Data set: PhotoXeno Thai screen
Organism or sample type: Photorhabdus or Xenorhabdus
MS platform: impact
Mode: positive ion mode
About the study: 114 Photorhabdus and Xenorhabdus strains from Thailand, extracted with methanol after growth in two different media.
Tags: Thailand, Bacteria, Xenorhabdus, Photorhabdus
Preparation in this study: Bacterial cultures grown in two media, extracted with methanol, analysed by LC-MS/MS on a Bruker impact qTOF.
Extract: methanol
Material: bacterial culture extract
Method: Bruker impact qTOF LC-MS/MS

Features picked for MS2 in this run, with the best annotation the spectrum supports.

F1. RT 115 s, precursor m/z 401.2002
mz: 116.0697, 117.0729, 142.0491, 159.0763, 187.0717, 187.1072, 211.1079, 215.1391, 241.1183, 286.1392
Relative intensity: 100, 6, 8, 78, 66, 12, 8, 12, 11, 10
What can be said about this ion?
C17H29N4O7+; most likely C17H28N4O7 as [M+H]+. No structure assigned.
Fragment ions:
286.1392 = C12H20N3O5+ loss of C5H9NO2
215.1391 = C10H19N2O3+ loss of C7H10N2O4
211.1079 = C10H15N2O3+ loss of C7H14N2O4
187.1072 = C8H15N2O3+
187.0717 = C7H11N2O4+
159.0763 = C6H11N2O3+
142.0491 = C6H8NO3+
116.0697 = C5H10NO2+

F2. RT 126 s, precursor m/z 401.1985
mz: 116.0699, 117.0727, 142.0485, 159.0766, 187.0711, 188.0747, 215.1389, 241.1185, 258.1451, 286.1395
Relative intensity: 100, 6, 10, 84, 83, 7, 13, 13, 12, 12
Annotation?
C17H29N4O7+; most likely C17H28N4O7 as [M+H]+. No structure assigned.
Fragment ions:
286.1395 = C12H20N3O5+ loss of C5H9NO2
215.1389 = C10H19N2O3+ loss of C7H10N2O4
187.0711 = C7H11N2O4+
159.0766 = C6H11N2O3+
142.0485 = C6H8NO3+
116.0699 = C5H10NO2+

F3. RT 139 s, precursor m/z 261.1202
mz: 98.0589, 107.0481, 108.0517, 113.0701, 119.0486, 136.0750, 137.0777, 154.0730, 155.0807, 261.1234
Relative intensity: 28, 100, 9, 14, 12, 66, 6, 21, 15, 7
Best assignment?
Ion formula C14H17N2O3+; adduct and structure open. Class: Carboxylic acids and derivatives.
Fragment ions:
261.1234 = C14H17N2O3+ precursor
155.0807 = C7H11N2O2+ loss of C7H6O
136.0750 = C8H10NO+ loss of C6H7NO2
119.0486 = C8H7O+ loss of C6H10N2O2
113.0701 = C5H9N2O+ loss of C9H8O2
107.0481 = C7H7O+ loss of C7H10N2O2
98.0589 = C5H8NO+ loss of C9H9NO2

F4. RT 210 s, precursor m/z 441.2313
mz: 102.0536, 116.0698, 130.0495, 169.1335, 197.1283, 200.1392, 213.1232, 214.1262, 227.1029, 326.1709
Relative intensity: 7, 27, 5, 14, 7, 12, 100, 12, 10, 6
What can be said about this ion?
C20H33N4O7+; most likely C20H32N4O7 as [M+H]+. No structure assigned.
Fragment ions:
326.1709 = C15H24N3O5+ loss of C5H9NO2
213.1232 = C10H17N2O3+
200.1392 = C9H18N3O2+
197.1283 = C10H17N2O2+
169.1335 = C9H17N2O+
130.0495 = C5H8NO3+
116.0698 = C5H10NO2+
102.0536 = C4H8NO2+

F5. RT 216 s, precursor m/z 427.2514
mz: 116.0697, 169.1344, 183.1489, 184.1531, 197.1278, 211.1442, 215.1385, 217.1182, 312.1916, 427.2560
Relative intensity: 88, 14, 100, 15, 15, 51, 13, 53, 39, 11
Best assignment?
C20H35N4O6+; most likely C20H34N4O6 as [M+H]+. No structure assigned.
Fragment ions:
427.2560 = C20H35N4O6+ precursor
312.1916 = C15H26N3O4+ loss of C5H9NO2
217.1182 = C9H17N2O4+
215.1385 = C10H19N2O3+
211.1442 = C11H19N2O2+
197.1278 = C10H17N2O2+
183.1489 = C10H19N2O+
169.1344 = C9H17N2O+
116.0697 = C5H10NO2+
